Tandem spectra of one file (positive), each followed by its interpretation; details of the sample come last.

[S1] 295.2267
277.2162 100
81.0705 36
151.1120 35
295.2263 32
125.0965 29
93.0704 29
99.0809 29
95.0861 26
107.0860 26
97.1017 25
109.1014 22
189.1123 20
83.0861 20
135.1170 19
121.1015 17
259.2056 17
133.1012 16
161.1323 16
C18H31O3+; most likely C18H30O3 as [M+H]+. No structure assigned. Observed at 5.2 min.
Peak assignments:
- m/z 81.0705 C6H9+
- m/z 83.0861 C6H11+
- m/z 93.0704 C7H9+
- m/z 95.0861 C7H11+
- m/z 97.1017 C7H13+
- m/z 99.0809 C6H11O+
- m/z 107.0860 C8H11+
- m/z 109.1014 C8H13+
- m/z 125.0965 C8H13O+
- m/z 151.1120 C10H15O+
- m/z 161.1323 C12H17+
- m/z 259.2056 C18H27O+ (2 H2O lost)
- m/z 277.2162 C18H29O2+ (H2O lost)
- m/z 295.2263 C18H31O3+ precursor

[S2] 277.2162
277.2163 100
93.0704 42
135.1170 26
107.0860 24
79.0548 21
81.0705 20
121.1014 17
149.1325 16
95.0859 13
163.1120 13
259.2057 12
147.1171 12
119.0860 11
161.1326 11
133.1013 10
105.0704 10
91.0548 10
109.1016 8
The ion is C18H29O2+. Observed at 5.1 min.
Peak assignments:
- m/z 79.0548 C6H7+
- m/z 81.0705 C6H9+
- m/z 91.0548 C7H7+
- m/z 93.0704 C7H9+
- m/z 95.0859 C7H11+
- m/z 105.0704 C8H9+
- m/z 107.0860 C8H11+
- m/z 109.1016 C8H13+
- m/z 119.0860 C9H11+
- m/z 147.1171 C11H15+
- m/z 149.1325 C11H17+
- m/z 161.1326 C12H17+
- m/z 163.1120 C11H15O+
- m/z 259.2057 C18H27O+ (H2O lost)
- m/z 277.2163 C18H29O2+ precursor

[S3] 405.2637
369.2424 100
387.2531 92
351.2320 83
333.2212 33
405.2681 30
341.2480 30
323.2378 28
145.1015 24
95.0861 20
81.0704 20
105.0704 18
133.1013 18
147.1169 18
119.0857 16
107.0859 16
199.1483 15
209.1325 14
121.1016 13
The ion is C24H37O5+. Observed at 5.0 min.
Peak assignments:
- m/z 81.0704 C6H9+
- m/z 95.0861 C7H11+
- m/z 105.0704 C8H9+
- m/z 107.0859 C8H11+
- m/z 119.0857 C9H11+
- m/z 145.1015 C11H13+
- m/z 147.1169 C11H15+
- m/z 199.1483 C15H19+
- m/z 209.1325 C16H17+
- m/z 323.2378 C23H31O+ (CH6O4 lost)
- m/z 333.2212 C24H29O+ (H8O4 lost)
- m/z 341.2480 C23H33O2+ (CH2O2 + H2O lost)
- m/z 351.2320 C24H31O2+ (3 H2O lost)
- m/z 369.2424 C24H33O3+ (2 H2O lost)
- m/z 387.2531 C24H35O4+ (H2O lost)
- m/z 405.2681 C24H37O5+ precursor

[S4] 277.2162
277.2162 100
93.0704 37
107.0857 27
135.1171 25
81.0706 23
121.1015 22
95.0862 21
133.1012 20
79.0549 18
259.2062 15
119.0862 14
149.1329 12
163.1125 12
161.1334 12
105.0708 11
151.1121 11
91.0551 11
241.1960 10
The ion is C18H29O2+. Observed at 5.4 min.
Peak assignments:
- m/z 79.0549 C6H7+
- m/z 81.0706 C6H9+
- m/z 91.0551 C7H7+
- m/z 93.0704 C7H9+
- m/z 95.0862 C7H11+
- m/z 105.0708 C8H9+
- m/z 107.0857 C8H11+
- m/z 119.0862 C9H11+
- m/z 149.1329 C11H17+
- m/z 151.1121 C10H15O+
- m/z 161.1334 C12H17+
- m/z 163.1125 C11H15O+
- m/z 241.1960 C18H25+ (2 H2O lost)
- m/z 259.2062 C18H27O+ (H2O lost)
- m/z 277.2162 C18H29O2+ precursor

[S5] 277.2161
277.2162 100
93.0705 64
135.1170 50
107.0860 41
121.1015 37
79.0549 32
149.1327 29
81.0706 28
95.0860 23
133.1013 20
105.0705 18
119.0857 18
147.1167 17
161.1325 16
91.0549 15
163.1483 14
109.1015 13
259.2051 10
The ion is C18H29O2+. Observed at 5.0 min.
Peak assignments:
- m/z 79.0549 C6H7+
- m/z 81.0706 C6H9+
- m/z 91.0549 C7H7+
- m/z 93.0705 C7H9+
- m/z 95.0860 C7H11+
- m/z 105.0705 C8H9+
- m/z 107.0860 C8H11+
- m/z 109.1015 C8H13+
- m/z 119.0857 C9H11+
- m/z 147.1167 C11H15+
- m/z 149.1327 C11H17+
- m/z 161.1325 C12H17+
- m/z 163.1483 C12H19+
- m/z 277.2162 C18H29O2+ precursor

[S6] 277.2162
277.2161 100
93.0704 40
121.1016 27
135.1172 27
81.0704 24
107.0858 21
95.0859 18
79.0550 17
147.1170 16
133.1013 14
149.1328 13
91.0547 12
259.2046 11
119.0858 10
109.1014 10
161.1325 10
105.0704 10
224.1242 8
The ion is C18H29O2+. Observed at 5.3 min.
Peak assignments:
- m/z 79.0550 C6H7+
- m/z 81.0704 C6H9+
- m/z 91.0547 C7H7+
- m/z 93.0704 C7H9+
- m/z 95.0859 C7H11+
- m/z 105.0704 C8H9+
- m/z 107.0858 C8H11+
- m/z 109.1014 C8H13+
- m/z 119.0858 C9H11+
- m/z 147.1170 C11H15+
- m/z 149.1328 C11H17+
- m/z 161.1325 C12H17+
- m/z 277.2161 C18H29O2+ precursor

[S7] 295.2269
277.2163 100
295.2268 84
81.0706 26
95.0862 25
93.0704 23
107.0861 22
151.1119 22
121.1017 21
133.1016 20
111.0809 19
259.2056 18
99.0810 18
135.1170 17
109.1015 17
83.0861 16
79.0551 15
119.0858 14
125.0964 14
The ion is C18H31O3+. Observed at 5.3 min.
Peak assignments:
- m/z 79.0551 C6H7+
- m/z 81.0706 C6H9+
- m/z 83.0861 C6H11+
- m/z 93.0704 C7H9+
- m/z 95.0862 C7H11+
- m/z 99.0810 C6H11O+
- m/z 107.0861 C8H11+
- m/z 109.1015 C8H13+
- m/z 111.0809 C7H11O+
- m/z 119.0858 C9H11+
- m/z 125.0964 C8H13O+
- m/z 151.1119 C10H15O+
- m/z 259.2056 C18H27O+ (2 H2O lost)
- m/z 277.2163 C18H29O2+ (H2O lost)
- m/z 295.2268 C18H31O3+ precursor

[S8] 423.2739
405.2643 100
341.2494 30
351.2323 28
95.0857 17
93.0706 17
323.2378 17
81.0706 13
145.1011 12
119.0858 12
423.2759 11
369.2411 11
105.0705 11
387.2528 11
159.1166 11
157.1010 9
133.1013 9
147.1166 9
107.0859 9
C24H39O6+; most likely C24H38O6 as [M+H]+. No structure assigned. Observed at 5.2 min.
Peak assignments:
- m/z 81.0706 C6H9+
- m/z 93.0706 C7H9+
- m/z 95.0857 C7H11+
- m/z 105.0705 C8H9+
- m/z 107.0859 C8H11+
- m/z 119.0858 C9H11+
- m/z 145.1011 C11H13+
- m/z 147.1166 C11H15+
- m/z 157.1010 C12H13+
- m/z 159.1166 C12H15+
- m/z 323.2378 C23H31O+
- m/z 341.2494 C23H33O2+ (CH6O4 lost)
- m/z 351.2323 C24H31O2+ (H8O4 lost)
- m/z 387.2528 C24H35O4+ (2 H2O lost)
- m/z 405.2643 C24H37O5+ (H2O lost)
- m/z 423.2759 C24H39O6+ precursor

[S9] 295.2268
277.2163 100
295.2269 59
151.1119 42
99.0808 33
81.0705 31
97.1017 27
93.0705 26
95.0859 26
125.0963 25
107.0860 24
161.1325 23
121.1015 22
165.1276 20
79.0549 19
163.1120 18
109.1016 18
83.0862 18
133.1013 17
The ion is C18H31O3+. Observed at 5.0 min.
Peak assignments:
- m/z 79.0549 C6H7+
- m/z 81.0705 C6H9+
- m/z 83.0862 C6H11+
- m/z 93.0705 C7H9+
- m/z 95.0859 C7H11+
- m/z 97.1017 C7H13+
- m/z 99.0808 C6H11O+
- m/z 107.0860 C8H11+
- m/z 109.1016 C8H13+
- m/z 125.0963 C8H13O+
- m/z 151.1119 C10H15O+
- m/z 161.1325 C12H17+
- m/z 163.1120 C11H15O+
- m/z 165.1276 C11H17O+
- m/z 277.2163 C18H29O2+ (H2O lost)
- m/z 295.2269 C18H31O3+ precursor

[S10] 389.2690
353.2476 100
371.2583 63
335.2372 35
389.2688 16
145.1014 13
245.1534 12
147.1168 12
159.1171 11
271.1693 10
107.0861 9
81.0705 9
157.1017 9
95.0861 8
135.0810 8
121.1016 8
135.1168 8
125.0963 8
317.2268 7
The ion is C24H37O4+. Observed at 5.0 min.
Peak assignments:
- m/z 81.0705 C6H9+
- m/z 95.0861 C7H11+
- m/z 107.0861 C8H11+
- m/z 125.0963 C8H13O+
- m/z 135.0810 C9H11O+
- m/z 145.1014 C11H13+
- m/z 147.1168 C11H15+
- m/z 157.1017 C12H13+
- m/z 159.1171 C12H15+
- m/z 245.1534 C16H21O2+
- m/z 271.1693 C18H23O2+
- m/z 317.2268 C24H29+ (H8O4 lost)
- m/z 335.2372 C24H31O+ (3 H2O lost)
- m/z 353.2476 C24H33O2+ (2 H2O lost)
- m/z 371.2583 C24H35O3+ (H2O lost)
- m/z 389.2688 C24H37O4+ precursor

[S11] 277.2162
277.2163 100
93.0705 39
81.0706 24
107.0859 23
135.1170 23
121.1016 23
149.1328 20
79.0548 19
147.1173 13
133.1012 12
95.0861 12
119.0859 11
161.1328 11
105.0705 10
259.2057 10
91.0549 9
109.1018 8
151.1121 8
The ion is C18H29O2+. Observed at 5.2 min.
Peak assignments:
- m/z 79.0548 C6H7+
- m/z 81.0706 C6H9+
- m/z 91.0549 C7H7+
- m/z 93.0705 C7H9+
- m/z 95.0861 C7H11+
- m/z 105.0705 C8H9+
- m/z 107.0859 C8H11+
- m/z 109.1018 C8H13+
- m/z 119.0859 C9H11+
- m/z 147.1173 C11H15+
- m/z 149.1328 C11H17+
- m/z 151.1121 C10H15O+
- m/z 161.1328 C12H17+
- m/z 259.2057 C18H27O+ (H2O lost)
- m/z 277.2163 C18H29O2+ precursor

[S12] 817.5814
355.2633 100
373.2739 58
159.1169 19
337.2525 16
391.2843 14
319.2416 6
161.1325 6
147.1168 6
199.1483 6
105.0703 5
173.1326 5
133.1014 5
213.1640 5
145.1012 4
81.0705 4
The ion is C48H81O10+. Class: Steroids and steroid derivatives. Observed at 5.0 min.
Peak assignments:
- m/z 81.0705 C6H9+
- m/z 105.0703 C8H9+
- m/z 145.1012 C11H13+
- m/z 147.1168 C11H15+
- m/z 159.1169 C12H15+
- m/z 161.1325 C12H17+
- m/z 173.1326 C13H17+
- m/z 199.1483 C15H19+
- m/z 213.1640 C16H21+
- m/z 337.2525 C24H33O+
- m/z 355.2633 C24H35O2+
- m/z 373.2739 C24H37O3+
- m/z 391.2843 C24H39O4+
Chance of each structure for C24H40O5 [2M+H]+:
- Muricholic acid, CC(CCC(=O)O)C1CCC2C3C(O)C(O)C4CC(O)CCC4(C)C3CCC12C: 0.30
- something else: 0.70

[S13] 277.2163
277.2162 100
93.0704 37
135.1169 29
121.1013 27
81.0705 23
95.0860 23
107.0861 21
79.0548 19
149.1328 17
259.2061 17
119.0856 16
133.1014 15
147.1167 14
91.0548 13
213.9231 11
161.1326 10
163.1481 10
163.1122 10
The ion is C18H29O2+. Observed at 5.2 min.
Peak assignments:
- m/z 79.0548 C6H7+
- m/z 81.0705 C6H9+
- m/z 91.0548 C7H7+
- m/z 93.0704 C7H9+
- m/z 95.0860 C7H11+
- m/z 107.0861 C8H11+
- m/z 119.0856 C9H11+
- m/z 147.1167 C11H15+
- m/z 149.1328 C11H17+
- m/z 161.1326 C12H17+
- m/z 163.1122 C11H15O+
- m/z 163.1481 C12H19+
- m/z 259.2061 C18H27O+ (H2O lost)
- m/z 277.2162 C18H29O2+ precursor

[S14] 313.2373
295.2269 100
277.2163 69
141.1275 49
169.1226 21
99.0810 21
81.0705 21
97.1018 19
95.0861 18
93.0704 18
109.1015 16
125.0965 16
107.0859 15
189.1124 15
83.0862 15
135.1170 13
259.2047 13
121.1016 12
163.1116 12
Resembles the [M+H]+ spectrum of FA 18:2;O (m/z 297.2424); the precursor differs by +O. That gives C18H32O4 ([M+H]+). The link is tentative. Observed at 5.0 min.
Peak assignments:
- m/z 81.0705 C6H9+
- m/z 83.0862 C6H11+
- m/z 93.0704 C7H9+
- m/z 95.0861 C7H11+
- m/z 97.1018 C7H13+
- m/z 99.0810 C6H11O+
- m/z 107.0859 C8H11+
- m/z 109.1015 C8H13+
- m/z 125.0965 C8H13O+
- m/z 163.1116 C11H15O+
- m/z 169.1226 C10H17O2+
- m/z 277.2163 C18H29O2+ (2 H2O lost)
- m/z 295.2269 C18H31O3+ (H2O lost)

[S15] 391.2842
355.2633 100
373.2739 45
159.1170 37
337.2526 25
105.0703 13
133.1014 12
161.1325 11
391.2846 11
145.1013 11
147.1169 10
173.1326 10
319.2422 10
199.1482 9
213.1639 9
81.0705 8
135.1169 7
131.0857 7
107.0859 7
C24H39O4+; most likely C24H38O4 as [M+H]+. No structure assigned. Class: Steroids and steroid derivatives. Observed at 5.0 min.
Peak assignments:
- m/z 81.0705 C6H9+
- m/z 105.0703 C8H9+
- m/z 107.0859 C8H11+
- m/z 131.0857 C10H11+
- m/z 145.1013 C11H13+
- m/z 147.1169 C11H15+
- m/z 159.1170 C12H15+
- m/z 161.1325 C12H17+
- m/z 173.1326 C13H17+
- m/z 199.1482 C15H19+
- m/z 213.1639 C16H21+
- m/z 319.2422 C24H31+ (H8O4 lost)
- m/z 337.2526 C24H33O+ (3 H2O lost)
- m/z 355.2633 C24H35O2+ (2 H2O lost)
- m/z 373.2739 C24H37O3+ (H2O lost)
- m/z 391.2846 C24H39O4+ precursor
Chance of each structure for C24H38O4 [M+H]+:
- CC(CCC(=O)O)C1CCC2C3CC(=O)C4CC(O)CCC4(C)C3CCC12C: 0.09
- 3beta,7beta-Dihydroxychol-5-en-24-oic Acid, CC(CCC(=O)O)C1CCC2C3C(O)C=C4CC(O)CCC4(C)C3CCC12C: 0.05
- something else: 0.86

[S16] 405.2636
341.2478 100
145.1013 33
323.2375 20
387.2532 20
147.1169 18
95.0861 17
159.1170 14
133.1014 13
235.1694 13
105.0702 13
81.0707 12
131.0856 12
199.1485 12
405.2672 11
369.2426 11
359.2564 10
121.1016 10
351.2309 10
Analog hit: a known compound | CC1(C(=O)O)CCCC2(C)C1CCC13CC(CCC21)C1(CO)OC31 | [M+H-H2O]+ | delta +88.0524 | +C4H8O2. Ion formula C24H37O5+. The scaffold is a hypothesis. Observed at 5.2 min.
Peak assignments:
- m/z 81.0707 C6H9+
- m/z 95.0861 C7H11+
- m/z 105.0702 C8H9+
- m/z 131.0856 C10H11+
- m/z 145.1013 C11H13+
- m/z 147.1169 C11H15+
- m/z 159.1170 C12H15+
- m/z 199.1485 C15H19+
- m/z 235.1694 C15H23O2+
- m/z 341.2478 C23H33O2+ (CH2O2 + H2O lost)
- m/z 369.2426 C24H33O3+ (2 H2O lost)
- m/z 387.2532 C24H35O4+ (H2O lost)
- m/z 405.2672 C24H37O5+ precursor

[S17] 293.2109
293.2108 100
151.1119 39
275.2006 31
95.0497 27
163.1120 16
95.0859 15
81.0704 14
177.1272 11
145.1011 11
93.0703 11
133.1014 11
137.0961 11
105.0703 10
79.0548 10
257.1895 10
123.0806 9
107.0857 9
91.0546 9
The ion is C18H29O3+. Observed at 5.4 min.
Peak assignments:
- m/z 79.0548 C6H7+
- m/z 81.0704 C6H9+
- m/z 91.0546 C7H7+
- m/z 93.0703 C7H9+
- m/z 95.0497 C6H7O+
- m/z 95.0859 C7H11+
- m/z 105.0703 C8H9+
- m/z 107.0857 C8H11+
- m/z 123.0806 C8H11O+
- m/z 137.0961 C9H13O+
- m/z 145.1011 C11H13+
- m/z 151.1119 C10H15O+
- m/z 163.1120 C11H15O+
- m/z 177.1272 C12H17O+
- m/z 275.2006 C18H27O2+ (H2O lost)
- m/z 293.2108 C18H29O3+ precursor

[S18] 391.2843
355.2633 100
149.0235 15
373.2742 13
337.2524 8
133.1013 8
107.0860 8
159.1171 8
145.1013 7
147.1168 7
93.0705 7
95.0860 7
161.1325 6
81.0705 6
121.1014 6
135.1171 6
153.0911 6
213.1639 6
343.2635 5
The ion is C24H39O4+. Observed at 5.3 min.
Peak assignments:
- m/z 81.0705 C6H9+
- m/z 93.0705 C7H9+
- m/z 95.0860 C7H11+
- m/z 107.0860 C8H11+
- m/z 145.1013 C11H13+
- m/z 147.1168 C11H15+
- m/z 149.0235 C8H5O3+
- m/z 153.0911 C9H13O2+
- m/z 159.1171 C12H15+
- m/z 161.1325 C12H17+
- m/z 213.1639 C16H21+
- m/z 337.2524 C24H33O+ (3 H2O lost)
- m/z 343.2635 C23H35O2+ (CH4O2 lost)
- m/z 355.2633 C24H35O2+ (2 H2O lost)
- m/z 373.2742 C24H37O3+ (H2O lost)

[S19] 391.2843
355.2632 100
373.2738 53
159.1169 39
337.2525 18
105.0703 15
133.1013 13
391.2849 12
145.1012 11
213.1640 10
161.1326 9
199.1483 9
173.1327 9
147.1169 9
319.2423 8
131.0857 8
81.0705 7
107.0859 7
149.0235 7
C24H39O4+; most likely C24H38O4 as [M+H]+. No structure assigned. Class: Steroids and steroid derivatives. Observed at 5.4 min.
Peak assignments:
- m/z 81.0705 C6H9+
- m/z 105.0703 C8H9+
- m/z 107.0859 C8H11+
- m/z 131.0857 C10H11+
- m/z 145.1012 C11H13+
- m/z 147.1169 C11H15+
- m/z 149.0235 C8H5O3+
- m/z 159.1169 C12H15+
- m/z 161.1326 C12H17+
- m/z 173.1327 C13H17+
- m/z 199.1483 C15H19+
- m/z 213.1640 C16H21+
- m/z 319.2423 C24H31+ (H8O4 lost)
- m/z 337.2525 C24H33O+ (3 H2O lost)
- m/z 355.2632 C24H35O2+ (2 H2O lost)
- m/z 373.2738 C24H37O3+ (H2O lost)
- m/z 391.2849 C24H39O4+ precursor
Chance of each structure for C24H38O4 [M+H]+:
- CC(CCC(=O)O)C1CCC2C3CC(=O)C4CC(O)CCC4(C)C3CCC12C: 0.09
- 3beta,7beta-Dihydroxychol-5-en-24-oic Acid, CC(CCC(=O)O)C1CCC2C3C(O)C=C4CC(O)CCC4(C)C3CCC12C: 0.05
- something else: 0.86

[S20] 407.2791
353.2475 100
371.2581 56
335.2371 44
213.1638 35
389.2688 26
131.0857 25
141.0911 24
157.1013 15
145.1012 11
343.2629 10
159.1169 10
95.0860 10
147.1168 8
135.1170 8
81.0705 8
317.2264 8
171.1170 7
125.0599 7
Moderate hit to 3-alpha-7-beta-12-keto, C1CC2C3C(O)CC4CC(O)CCC4(C)C3CC(=O)C2(C)C1C(C)CCC(=O)O; C24H38O5 as [M+H]+. The formula is firmer than the structure. Ambiguous: CC(CCC(=O)O)C1CCC2C3C(=O)C(O)C4CC(O)CCC4(C)C3CCC12C fits too. Observed at 5.1 min.
Peak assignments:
- m/z 81.0705 C6H9+
- m/z 95.0860 C7H11+
- m/z 131.0857 C10H11+
- m/z 145.1012 C11H13+
- m/z 147.1168 C11H15+
- m/z 157.1013 C12H13+
- m/z 159.1169 C12H15+
- m/z 171.1170 C13H15+
- m/z 213.1638 C16H21+
- m/z 317.2264 C24H29+ (H10O5 lost)
- m/z 335.2371 C24H31O+ (H8O4 lost)
- m/z 343.2629 C23H35O2+ (CH2O2 + H2O lost)
- m/z 353.2475 C24H33O2+ (3 H2O lost)
- m/z 371.2581 C24H35O3+ (2 H2O lost)
- m/z 389.2688 C24H37O4+ (H2O lost)

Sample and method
Organism or sample type: Mus musculus
Instrument: Q Exactive
Study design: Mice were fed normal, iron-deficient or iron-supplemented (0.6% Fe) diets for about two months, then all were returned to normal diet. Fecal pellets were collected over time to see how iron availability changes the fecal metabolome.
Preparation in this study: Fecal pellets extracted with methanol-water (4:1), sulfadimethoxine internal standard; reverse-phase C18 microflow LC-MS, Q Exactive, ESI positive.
Time: day 33
Health: healthy
Extract: methanol-water (4:1)
Material: feces
Treatment: iron-supplemented diet (0.6% Fe)
Method: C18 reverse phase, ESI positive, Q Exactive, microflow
Title: 09182020 Mouse diet study microflow
